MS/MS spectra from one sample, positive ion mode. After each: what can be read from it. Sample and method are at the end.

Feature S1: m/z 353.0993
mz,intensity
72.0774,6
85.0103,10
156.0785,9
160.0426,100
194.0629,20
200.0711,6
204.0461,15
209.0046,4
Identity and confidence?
Ion C16H21N2O3S2+, likely [M+H]+ of C16H20N2O3S2; structure open. (p = 0.80). tR 1392 s.
Fragment ions: 204.0461 = C11H10NOS+ (loss of C5H11NO2S) | 200.0711 = C12H10NO2+ (loss of C4H11NOS2) | 194.0629 = C10H12NOS+ (loss of C6H9NO2S) | 160.0426 = C6H10NO2S+ (loss of C10H11NOS) | 85.0103 = C4H5S+
Possible structures for C16H20N2O3S2 [M+H]+ (probability): Watasemycin B, CC1SC(c2ccccc2O)=NC1C1SCC(C)(C(=O)O)N1C: 30% | other: 70%

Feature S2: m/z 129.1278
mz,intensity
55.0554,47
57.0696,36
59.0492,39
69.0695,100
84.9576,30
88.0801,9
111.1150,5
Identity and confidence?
Ion C8H17O+, likely [M+H]+ of C8H16O; structure open. Likely class: Organooxygen compounds. (p = 0.91). tR 1491 s.
Fragment ions: 111.1150 = C8H15+ (loss of H2O) | 69.0695 = C5H9+ (loss of C3H8O) | 59.0492 = C3H7O+ (loss of C5H10) | 57.0696 = C4H9+ (loss of C4H8O) | 55.0554 = C4H7+ (loss of C4H10O)
Possible structures for C8H16O [M+H]+ (probability): 1-Octen-3-ol, C=CC(O)CCCCC: 23% | 2-Octanone, CCCCCCC(C)=O: 7% | 5-Methylheptan-2-one, CCC(C)CCC(C)=O: 4% | other: 66%

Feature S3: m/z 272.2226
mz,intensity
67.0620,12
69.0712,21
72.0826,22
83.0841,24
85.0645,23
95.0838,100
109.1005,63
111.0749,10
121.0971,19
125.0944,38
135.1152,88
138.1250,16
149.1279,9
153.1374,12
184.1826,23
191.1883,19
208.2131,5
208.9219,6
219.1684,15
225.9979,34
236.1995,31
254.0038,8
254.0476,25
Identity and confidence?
The ion is C15H30NO3+. (p = 0.94). tR 1456 s.
Fragment ions: 236.1995 = C15H26NO+ (loss of 2 H2O) | 135.1152 = C10H15+ (loss of C5H15NO3) | 125.0944 = C8H13O+ (loss of C7H17NO2) | 109.1005 = C8H13+ (loss of C7H17NO3) | 95.0838 = C7H11+ (loss of C8H19NO3) | 85.0645 = C5H9O+ (loss of C10H21NO2) | 83.0841 = C6H11+ (loss of C9H19NO3) | 69.0712 = C5H9+

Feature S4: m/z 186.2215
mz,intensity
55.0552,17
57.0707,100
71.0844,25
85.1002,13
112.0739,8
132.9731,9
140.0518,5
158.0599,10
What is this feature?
The ion is C12H28N+. (p = 1.00). tR 1246 s.
Fragment ions: 85.1002 = C6H13+ (loss of C6H15N) | 71.0844 = C5H11+ (loss of C7H17N) | 57.0707 = C4H9+ (loss of C8H19N) | 55.0552 = C4H7+ (loss of C8H21N)

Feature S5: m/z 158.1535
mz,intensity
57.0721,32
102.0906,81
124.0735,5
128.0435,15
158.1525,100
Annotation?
Ion C9H20NO+, likely [M+H]+ of C9H19NO; structure open. (p = 0.92). tR 1250 s.
Fragment ions: 158.1525 = C9H20NO+ (precursor) | 102.0906 = C5H12NO+ (loss of C4H8)
Possible structures for C9H19NO [M+H]+ (probability): N,N-dibutylformamide, CCCCN(C=O)CCCC: 42% | N-tert-butyl-2,2-dimethylpropanamide, CC(C)(C)NC(=O)C(C)(C)C: 9% | other: 49%

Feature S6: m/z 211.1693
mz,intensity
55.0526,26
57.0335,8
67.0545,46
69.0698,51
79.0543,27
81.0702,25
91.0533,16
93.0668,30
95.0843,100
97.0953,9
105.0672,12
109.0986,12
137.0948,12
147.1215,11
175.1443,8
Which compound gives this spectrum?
The ion is C13H23O2+. (p = 1.00). tR 1325 s.
Fragment ions: 137.0948 = C9H13O+ (loss of C4H10O) | 95.0843 = C7H11+ (loss of C6H12O2) | 91.0533 = C7H7+ (loss of C6H16O2) | 81.0702 = C6H9+ (loss of C7H14O2) | 79.0543 = C6H7+ (loss of C7H16O2) | 69.0698 = C5H9+ (loss of C8H14O2) | 67.0545 = C5H7+ (loss of C8H16O2) | 57.0335 = C3H5O+ (loss of C10H18O) | 55.0526 = C4H7+ (loss of C9H16O2)

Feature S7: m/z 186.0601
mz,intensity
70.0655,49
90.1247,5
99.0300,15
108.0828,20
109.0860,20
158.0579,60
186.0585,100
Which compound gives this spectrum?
Unassigned. tR 1420 s.

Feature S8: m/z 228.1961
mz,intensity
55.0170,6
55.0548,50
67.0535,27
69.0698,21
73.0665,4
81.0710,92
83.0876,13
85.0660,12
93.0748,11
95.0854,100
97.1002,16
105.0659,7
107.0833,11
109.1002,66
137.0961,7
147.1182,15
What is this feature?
The ion is C13H26NO2+. (p = 1.00). tR 1358 s.
Fragment ions: 147.1182 = C11H15+ (loss of C2H11NO2) | 109.1002 = C8H13+ (loss of C5H13NO2) | 97.1002 = C7H13+ (loss of C6H13NO2) | 95.0854 = C7H11+ (loss of C6H15NO2) | 85.0660 = C5H9O+ (loss of C8H17NO) | 81.0710 = C6H9+ (loss of C7H17NO2) | 73.0665 = C4H9O+ (loss of C9H17NO) | 69.0698 = C5H9+ (loss of C8H17NO2) | 67.0535 = C5H7+ (loss of C8H19NO2) | 55.0548 = C4H7+ (loss of C9H19NO2) | 55.0170 = C3H3O+ (loss of C10H23NO)

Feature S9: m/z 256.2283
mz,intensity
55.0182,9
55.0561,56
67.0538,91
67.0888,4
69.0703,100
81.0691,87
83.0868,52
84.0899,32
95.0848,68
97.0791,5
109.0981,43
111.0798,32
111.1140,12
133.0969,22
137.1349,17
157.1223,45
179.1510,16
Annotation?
The ion is C15H30NO2+. (p = 1.00). tR 1540 s.
Fragment ions: 157.1223 = C9H17O2+ (loss of C6H13N) | 111.0798 = C7H11O+ (loss of C8H19NO) | 95.0848 = C7H11+ (loss of C8H19NO2) | 83.0868 = C6H11+ (loss of C9H19NO2) | 81.0691 = C6H9+ (loss of C9H21NO2) | 69.0703 = C5H9+ (loss of C10H21NO2) | 67.0538 = C5H7+ (loss of C10H23NO2) | 55.0182 = C3H3O+

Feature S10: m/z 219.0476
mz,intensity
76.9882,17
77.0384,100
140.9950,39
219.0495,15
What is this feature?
Diphenylsulfone, O=S(=O)(c1ccccc1)c1ccccc1; C12H10O2S, [M+H]+. No standard was run. (p = 0.96). tR 1227 s.
Fragment ions: 219.0495 = C12H11O2S+ (precursor) | 77.0384 = C6H5+ phenyl
Possible structures for C12H10O2S [M+H]+ (probability): Diphenylsulfone, O=S(=O)(c1ccccc1)c1ccccc1: 96% | other: 4%

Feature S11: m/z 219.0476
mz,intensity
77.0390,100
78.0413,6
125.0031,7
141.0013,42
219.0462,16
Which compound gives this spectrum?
Diphenylsulfone, O=S(=O)(c1ccccc1)c1ccccc1; C12H10O2S, [M+H]+. No standard was run. (p = 0.92). tR 1254 s.
Fragment ions: 219.0462 = C12H11O2S+ (precursor) | 141.0013 = C6H5O2S+ (loss of C6H6) | 77.0390 = C6H5+ phenyl
Possible structures for C12H10O2S [M+H]+ (probability): Diphenylsulfone, O=S(=O)(c1ccccc1)c1ccccc1: 92% | other: 8%

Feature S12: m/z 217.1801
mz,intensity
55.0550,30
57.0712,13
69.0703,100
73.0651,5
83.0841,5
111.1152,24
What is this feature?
Ion C12H25O3+, likely [M+H]+ of C12H24O3; structure open. (p = 0.95). tR 1516 s.
Fragment ions: 111.1152 = C8H15+ (loss of C4H10O3) | 83.0841 = C6H11+ (loss of C6H14O3) | 73.0651 = C4H9O+ (loss of C8H16O2) | 69.0703 = C5H9+ (loss of C7H16O3) | 57.0712 = C4H9+ (loss of C8H16O3) | 55.0550 = C4H7+ (loss of C8H18O3)
Possible structures for C12H24O3 [M+H]+ (probability): CC(C)C(=O)OCC(C)(C)C(O)C(C)C: 28% | (1-hydroxy-2,2,4-trimethylpentan-3-yl) 2-methylpropanoate, CC(C)C(=O)OC(C(C)C)C(C)(C)CO: 7% | 3-hydroxy-2,4,4-trimethylpentyl 2-methylpropanoate, CC(C)C(=O)OCC(C)C(O)C(C)(C)C: 3% | CC(C)C(=O)OC(C(C)CO)C(C)(C)C: 3% | other: 59%

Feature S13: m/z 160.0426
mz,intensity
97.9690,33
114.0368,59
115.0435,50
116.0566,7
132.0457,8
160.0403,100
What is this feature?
Tentative composition C6H10NO2S+. (p = 0.76). tR 1280 s.
Fragment ions: 132.0457 = C5H10NOS+ (loss of CO) | 114.0368 = C5H8NS+ (loss of CH2O2) | 97.9690 = C3NOS+ (loss of C3H10O)

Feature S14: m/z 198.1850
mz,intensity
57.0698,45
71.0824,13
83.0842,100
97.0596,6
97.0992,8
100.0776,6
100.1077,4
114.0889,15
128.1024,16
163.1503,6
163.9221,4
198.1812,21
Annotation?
The ion is C12H24NO+. (p = 0.99). tR 1215 s.
Fragment ions: 97.0992 = C7H13+ (loss of C5H11NO) | 83.0842 = C6H11+ (loss of C6H13NO) | 57.0698 = C4H9+ (loss of C8H15NO)

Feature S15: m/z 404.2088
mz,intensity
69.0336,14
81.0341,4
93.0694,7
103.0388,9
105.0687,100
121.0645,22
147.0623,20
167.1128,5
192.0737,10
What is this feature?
Ion C22H30NO6+, likely [M+NH4]+ of C22H26O6; structure open. (p = 0.94). tR 1451 s.
Fragment ions: 121.0645 = C8H9O+ | 105.0687 = C8H9+ | 103.0388 = C4H7O3+ | 93.0694 = C7H9+ | 81.0341 = C5H5O+ | 69.0336 = C4H5O+
Possible structures for C22H26O6 [M+NH4]+ (probability): Cc1ccc(C2OC3COC(c4ccc(C)cc4)OC3C(C(O)CO)O2)cc1: 44% | Cc1ccc(C2OCC(C(O)C(O)C3COC(c4ccc(C)cc4)O3)O2)cc1: 9% | Cc1ccccc1C1OC2COC(c3ccccc3C)OC2C(C(O)CO)O1: 4% | Cc1ccc(C2OCC(C3OC(c4ccc(C)cc4)OC3C(O)CO)O2)cc1: 3% | other: 40%

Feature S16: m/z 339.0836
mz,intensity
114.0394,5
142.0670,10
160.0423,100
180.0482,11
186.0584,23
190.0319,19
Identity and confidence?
C15H18N2O3S2, [M+H]+: Pyochelin Methyl Ester or an isomer (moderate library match). COC(=O)C1CSC(C2CSC(c3ccccc3O)=N2)N1C. tR 1406 s.
Fragment ions: 190.0319 = C10H8NOS+ (loss of C5H11NO2S) | 186.0584 = C8H12NO2S+ (loss of C7H7NOS) | 180.0482 = C9H10NOS+ (loss of C6H9NO2S) | 160.0423 = C6H10NO2S+ (loss of C9H9NOS)

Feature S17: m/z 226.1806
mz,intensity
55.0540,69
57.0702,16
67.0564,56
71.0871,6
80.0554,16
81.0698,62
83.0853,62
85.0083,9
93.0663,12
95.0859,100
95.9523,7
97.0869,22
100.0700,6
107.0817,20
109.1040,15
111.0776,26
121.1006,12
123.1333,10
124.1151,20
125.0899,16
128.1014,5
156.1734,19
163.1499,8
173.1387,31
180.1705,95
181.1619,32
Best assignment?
The ion is C13H24NO2+. (p = 1.00). tR 1209 s.
Fragment ions: 156.1734 = C10H22N+ (loss of C3H2O2) | 121.1006 = C9H13+ (loss of C4H11NO2) | 95.0859 = C7H11+ (loss of C6H13NO2) | 83.0853 = C6H11+ (loss of C7H13NO2) | 81.0698 = C6H9+ (loss of C7H15NO2) | 71.0871 = C5H11+ (loss of C8H13NO2) | 57.0702 = C4H9+ (loss of C9H15NO2) | 55.0540 = C4H7+ (loss of C9H17NO2)

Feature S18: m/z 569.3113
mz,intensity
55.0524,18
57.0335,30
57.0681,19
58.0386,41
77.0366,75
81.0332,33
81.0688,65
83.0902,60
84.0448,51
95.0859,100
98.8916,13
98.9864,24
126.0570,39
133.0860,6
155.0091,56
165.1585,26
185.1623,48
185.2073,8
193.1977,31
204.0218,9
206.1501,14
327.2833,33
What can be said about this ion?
The ion is C26H50O11P+. Another ion of the same compound would help confirm this. (p = 0.92). tR 1548 s.
Fragment ions: 155.0091 = C3H8O5P+ | 133.0860 = C6H13O3+ | 95.0859 = C7H11+ | 81.0688 = C6H9+ | 81.0332 = C5H5O+ | 77.0366 = C6H5+ | 57.0681 = C4H9+ | 57.0335 = C3H5O+ | 55.0524 = C4H7+

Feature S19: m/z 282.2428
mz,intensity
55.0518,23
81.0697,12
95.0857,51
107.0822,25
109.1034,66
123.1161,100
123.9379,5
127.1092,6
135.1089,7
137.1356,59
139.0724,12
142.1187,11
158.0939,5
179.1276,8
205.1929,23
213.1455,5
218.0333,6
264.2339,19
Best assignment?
The ion is C17H32NO2+. (p = 0.94). tR 1296 s.
Fragment ions: 264.2339 = C17H30NO+ (loss of H2O) | 205.1929 = C15H25+ (loss of C2H7NO2) | 123.1161 = C9H15+ (loss of C8H17NO2) | 95.0857 = C7H11+ (loss of C10H21NO2) | 81.0697 = C6H9+

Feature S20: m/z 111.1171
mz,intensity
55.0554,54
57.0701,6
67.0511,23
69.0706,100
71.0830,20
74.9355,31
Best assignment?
The ion is C8H15+. (p = 1.00). tR 1496 s.
Fragment ions: 69.0706 = C5H9+ (loss of C3H6) | 57.0701 = C4H9+ (loss of C4H6) | 55.0554 = C4H7+ (loss of C4H8)

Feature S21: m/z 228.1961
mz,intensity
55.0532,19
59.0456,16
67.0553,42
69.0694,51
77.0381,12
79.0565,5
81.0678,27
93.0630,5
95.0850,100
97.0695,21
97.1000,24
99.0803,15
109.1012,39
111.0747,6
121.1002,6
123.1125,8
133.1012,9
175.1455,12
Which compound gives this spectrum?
The ion is C13H26NO2+. (p = 1.00). tR 1313 s.
Fragment ions: 133.1012 = C10H13+ (loss of C3H13NO2) | 121.1002 = C9H13+ (loss of C4H13NO2) | 109.1012 = C8H13+ (loss of C5H13NO2) | 99.0803 = C6H11O+ (loss of C7H15NO) | 97.1000 = C7H13+ (loss of C6H13NO2) | 95.0850 = C7H11+ (loss of C6H15NO2) | 81.0678 = C6H9+ (loss of C7H17NO2) | 77.0381 = C6H5+ (loss of C7H21NO2) | 69.0694 = C5H9+ (loss of C8H17NO2) | 67.0553 = C5H7+ (loss of C8H19NO2) | 55.0532 = C4H7+ (loss of C9H19NO2)

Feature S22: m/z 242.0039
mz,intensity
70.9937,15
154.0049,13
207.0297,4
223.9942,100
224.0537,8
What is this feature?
Ion C10H9ClNO2S+, likely [M+H]+ of C10H8ClNO2S; structure open. (p = 0.98). tR 1294 s.
Fragment ions: 223.9942 = C10H7ClNOS+ (loss of H2O) | 154.0049 = C7H5ClNO+ (loss of C3H4OS) | 70.9937 = C3H3S+ (loss of C7H6ClNO2)

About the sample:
Organism or sample type: Streptomyces sp.
MS platform: 6530A Q-TOF LC/MS
Latitude and longitude as deposited: 18.06 N, 89.48 W
Data set: Mexican Actinobacterial Isolates
